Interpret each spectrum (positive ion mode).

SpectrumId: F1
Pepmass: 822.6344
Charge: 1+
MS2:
125.0007 ... 7
184.0728 ... 100
185.0775 ... 9
195.0053 ... 11 = C5H8O6P+
339.2887 ... 7 = C21H39O3+
363.2830 ... 8
364.2911 ... 8
385.2743 ... 9
459.2471 ... 6 = C23H40O7P+
483.2490 ... 12 = C25H40O7P+
756.5638 ... 9 = C46H79NO5P+ (loss of C2H10O2)
819.5096 ... 9
820.5049 ... 8
820.6165 ... 17
-> C48H89NO7P+; most likely C48H88NO7P as [M+H]+. No structure assigned. Class: Glycerophospholipids. Estimated probability 0.99. Retention time: 12.1 min.

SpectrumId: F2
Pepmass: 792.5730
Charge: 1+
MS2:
184.0738 ... 27
185.0777 ... 3
339.2896 ... 100 = C21H39O3+
340.2928 ... 20
341.2952 ... 3
601.5183 ... 15 = C39H69O4+ (loss of C3H14NO6P)
602.5211 ... 7
603.5267 ... 3
788.6098 ... 7
789.6179 ... 5
790.6160 ... 2
-> The ion is C42H83NO10P+. Class: Glycerophospholipids. Estimated probability 0.92. Retention time: 12.3 min.

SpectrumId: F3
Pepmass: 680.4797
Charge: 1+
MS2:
184.0729 ... 43
383.1407 ... 6 = C22H24O4P+
439.2021 ... 25 = C26H32O4P+
495.2652 ... 79 = C30H40O4P+ (loss of C12H27N)
496.2680 ... 23
497.2700 ... 6
551.3263 ... 32 = C34H48O4P+ (loss of C8H19N)
552.3361 ... 9
607.3871 ... 16 = C38H56O4P+ (loss of C4H11N)
608.3924 ... 6
663.4518 ... 100 = C42H64O4P+ (loss of NH3)
664.4561 ... 42
665.4574 ... 9
678.5041 ... 12
-> The ion is C42H67NO4P+. Class: Organic phosphoric acids and derivatives. Estimated probability 0.94. Retention time: 12.3 min.

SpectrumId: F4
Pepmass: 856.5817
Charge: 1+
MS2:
124.9990 ... 7
146.9794 ... 6
184.0730 ... 100
185.0772 ... 9
239.2309 ... 4
265.2490 ... 6
283.0218 ... 7
577.5192 ... 34 = C37H69O4+
578.5142 ... 9 = C36H68NO4+
852.6918 ... 5
854.5638 ... 5
854.6960 ... 7
856.5776 ... 21 = C50H83NO8P+ (precursor)
-> C50H83NO8P+; most likely C50H82NO8P as [M+H]+. No structure assigned. Class: Glycerophospholipids. Estimated probability 0.96. Retention time: 12.3 min.

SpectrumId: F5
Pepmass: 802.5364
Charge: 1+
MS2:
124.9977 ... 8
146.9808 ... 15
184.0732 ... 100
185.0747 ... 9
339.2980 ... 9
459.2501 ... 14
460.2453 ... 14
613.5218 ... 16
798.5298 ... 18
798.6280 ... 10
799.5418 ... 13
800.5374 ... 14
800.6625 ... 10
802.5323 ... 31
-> The ion is C44H78NNaO8P+. Class: Glycerophospholipids. Another ion of the same compound would help confirm this. Estimated probability 0.98. Retention time: 12.3 min.

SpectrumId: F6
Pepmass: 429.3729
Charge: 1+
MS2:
135.0803 ... 5 = C9H11O+
137.0951 ... 6 = C9H13O+
149.0950 ... 7 = C10H13O+
163.1104 ... 8 = C11H15O+
165.0916 ... 66 = C10H13O2+
166.0950 ... 7
177.0895 ... 13
178.0947 ... 6
187.1105 ... 5 = C13H15O+
191.1066 ... 8 = C12H15O2+
205.1197 ... 11
219.1387 ... 6 = C14H19O2+
247.1631 ... 5
429.3735 ... 100 = C29H49O2+ (precursor)
-> The ion is C29H49O2+. Class: Prenol lipids. Estimated probability 0.96. Retention time: 12.6 min.

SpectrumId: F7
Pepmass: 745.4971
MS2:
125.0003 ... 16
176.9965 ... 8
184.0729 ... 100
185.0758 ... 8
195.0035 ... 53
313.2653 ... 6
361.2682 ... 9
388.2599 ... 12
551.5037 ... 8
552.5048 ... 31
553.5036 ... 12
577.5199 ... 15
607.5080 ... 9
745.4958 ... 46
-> Not annotated. Retention time: 12.6 min.

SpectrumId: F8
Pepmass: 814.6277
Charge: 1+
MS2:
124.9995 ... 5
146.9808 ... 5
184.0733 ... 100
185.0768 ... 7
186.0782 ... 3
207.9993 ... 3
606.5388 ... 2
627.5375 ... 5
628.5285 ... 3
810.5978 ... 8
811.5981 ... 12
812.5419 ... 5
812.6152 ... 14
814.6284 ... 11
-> C46H89NO8P+; most likely C46H88NO8P as [M+H]+. No structure assigned. Class: Glycerophospholipids. Estimated probability 0.94. Retention time: 13.0 min.

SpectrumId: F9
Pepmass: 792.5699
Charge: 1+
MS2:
124.9994 ... 4
184.0732 ... 100
185.0762 ... 10
186.0767 ... 3
265.2513 ... 3
339.2879 ... 14 = C21H39O3+
341.3040 ... 9 = C21H41O3+
603.5336 ... 36 = C39H71O4+ (loss of C3H12NO6P)
604.5349 ... 17
605.5449 ... 10
606.5515 ... 4
788.6108 ... 24
789.6188 ... 24
790.6158 ... 10
-> PG 36:2, C42H79O10P, [M+NH4]+; phosphatidylglycerol (or its isomer BMP) by its class-specific fragments. Retention time: 13.2 min.

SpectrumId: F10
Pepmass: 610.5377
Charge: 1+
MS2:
163.1439 ... 7
257.2530 ... 7
263.2339 ... 15
311.2569 ... 18 = C19H35O3+
313.2726 ... 88 = C19H37O3+
314.2768 ... 24
315.2743 ... 7
337.2726 ... 100 = C21H37O3+
338.2764 ... 18
339.2863 ... 22
575.5024 ... 75 = C37H67O4+ (loss of H2O + NH3)
575.5801 ... 7
576.5054 ... 34
577.5060 ... 12
-> Head-group and chain ions give diacylglycerol: DG 16:0_18:2, C37H68O5, [M+NH4]+. Retention time: 13.2 min.

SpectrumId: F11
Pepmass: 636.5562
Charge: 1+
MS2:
107.0880 ... 9
263.2346 ... 12
337.2742 ... 100 = C21H37O3+
338.2785 ... 29
339.2891 ... 86 = C21H39O3+
340.2932 ... 21
341.3070 ... 60 = C21H41O3+
342.3122 ... 12
601.5172 ... 29 = C39H69O4+ (loss of H2O + NH3)
602.5210 ... 30
603.5327 ... 36
604.5338 ... 9
619.5195 ... 9
620.5209 ... 9 = C38H70NO5+ (loss of CH4)
-> Lipid: DG 36:3 (C39H70O5, [M+NH4]+). Only the total of carbons and double bonds is known. Retention time: 13.4 min.

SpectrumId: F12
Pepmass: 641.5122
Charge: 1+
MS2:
263.2394 ... 5 = C18H31O+
264.2448 ... 4
337.2737 ... 30
338.2760 ... 13
339.2901 ... 18
340.2928 ... 6
341.3045 ... 20 = C21H41O3+
342.3065 ... 10
603.5265 ... 11
604.5308 ... 8
605.5219 ... 5
641.5109 ... 100 = C39H70NaO5+ (precursor)
-> Tentative composition C39H70NaO5+. Retention time: 13.4 min.

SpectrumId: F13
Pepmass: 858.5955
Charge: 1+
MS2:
184.0723 ... 100
185.0737 ... 4
186.0862 ... 4
542.4792 ... 8 = C32H64NO5+
572.3584 ... 4
725.5541 ... 7
726.5491 ... 4
854.5677 ... 5
855.5611 ... 5
855.6901 ... 7
856.5145 ... 3
856.6750 ... 3
858.5940 ... 19 = C50H85NO8P+ (precursor)
-> Fragments are those of a phosphatidylcholine. Mass fits PC 42:8, C50H84NO8P, as [M+H]+. Only the total of carbons and double bonds is known. Retention time: 13.7 min.

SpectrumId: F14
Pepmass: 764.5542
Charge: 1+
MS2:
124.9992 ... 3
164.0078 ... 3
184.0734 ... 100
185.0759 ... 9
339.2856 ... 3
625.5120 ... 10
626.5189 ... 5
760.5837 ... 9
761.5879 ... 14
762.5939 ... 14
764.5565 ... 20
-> Level 3: PC O-36:6 | C44H78NO7P | [M+H]+. Only the total of carbons and double bonds is known. Retention time: 13.9 min.

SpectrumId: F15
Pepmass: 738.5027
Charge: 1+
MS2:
120.9689 ... 6 = C2H2O4P+
164.0101 ... 10
184.0728 ... 100
185.0777 ... 10
186.0795 ... 6
203.1775 ... 6
576.4998 ... 7
597.4833 ... 10 = C37H66NaO4+ (loss of C2H8NO4P)
599.5092 ... 14
601.5172 ... 36 = C37H70NaO4+ (loss of C2H4NO4P)
734.5627 ... 24
735.5658 ... 32
736.5774 ... 10
738.5015 ... 41 = C39H74NNaO8P+ (precursor)
-> The ion is C39H74NNaO8P+. Class: Glycerophospholipids. Another ion of the same compound would help confirm this. Estimated probability 0.98. Retention time: 13.9 min.

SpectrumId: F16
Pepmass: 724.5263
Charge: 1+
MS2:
119.0860 ... 8 = C9H11+
203.1790 ... 9 = C15H23+
266.2836 ... 16 = C18H36N+
269.2271 ... 8 = C20H29+
330.2791 ... 9 = C22H36NO+
361.2726 ... 96 = C23H37O3+
362.2768 ... 32
364.2601 ... 70 = C18H39NO4P+
365.2643 ... 21
484.2806 ... 18 = C25H43NO6P+
542.4891 ... 8
583.5082 ... 48 = C39H67O3+ (loss of C2H8NO4P)
584.5070 ... 20 = C38H66NO3+ (loss of C3H9O4P)
724.5273 ... 100 = C41H75NO7P+ (precursor)
-> Lipid PE O-36:5 (C41H74NO7P, [M+H]+); chains and positions are not fixed. Estimated probability 0.95. Retention time: 14.0 min.

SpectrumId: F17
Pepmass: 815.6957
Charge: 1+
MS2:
120.9681 ... 5 = C2H2O4P+
124.9999 ... 6
146.9835 ... 7
184.0730 ... 100
185.0754 ... 12
207.9989 ... 15 = C5H7NO6P+
627.5312 ... 5
631.5624 ... 9
812.5414 ... 15
812.6100 ... 12
813.5418 ... 9
813.6245 ... 10
813.6885 ... 12
815.6903 ... 13
-> C47H96N2O6P+; most likely C47H95N2O6P as [M+H]+. No structure assigned. Class: Sphingolipids. Estimated probability 1.00. Retention time: 14.2 min.

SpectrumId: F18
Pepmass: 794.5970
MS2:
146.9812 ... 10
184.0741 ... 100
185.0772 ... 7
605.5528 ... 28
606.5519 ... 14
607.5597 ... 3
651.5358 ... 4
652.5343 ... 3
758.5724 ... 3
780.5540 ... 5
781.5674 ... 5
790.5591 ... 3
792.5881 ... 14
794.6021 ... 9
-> No confident match or formula. Retention time: 16.1 min.

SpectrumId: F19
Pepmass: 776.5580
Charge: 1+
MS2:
145.1001 ... 8 = C11H13+
146.9815 ... 50
184.0727 ... 100
185.0757 ... 11
186.0754 ... 7
294.3179 ... 7 = C20H40N+
385.2746 ... 22
392.2906 ... 16 = C20H43NO4P+
465.2324 ... 7
575.4992 ... 18
597.4850 ... 10
766.5663 ... 10
774.5965 ... 25
776.5559 ... 24 = C45H79NO7P+ (precursor)
-> The ion is C45H79NO7P+. Class: Glycerophospholipids. Estimated probability 0.94. Retention time: 16.7 min.

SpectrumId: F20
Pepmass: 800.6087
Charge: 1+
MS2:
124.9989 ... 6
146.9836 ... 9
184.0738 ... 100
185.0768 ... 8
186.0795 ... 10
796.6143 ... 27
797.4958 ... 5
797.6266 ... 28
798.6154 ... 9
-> C45H87NO8P+; most likely C45H86NO8P as [M+H]+. No structure assigned. Class: Glycerophospholipids. Estimated probability 0.99. Retention time: 17.2 min.

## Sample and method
Organism: Homo sapiens
Acquired on: maXis
Material: lung tissue
Clinical group: cystic fibrosis
Extract: ethyl acetate:methanol:water 2:2:1
Dataset: Cystic Fibrosis Human lung tissue
Tags: cystic fibrosis, human tissue, lung
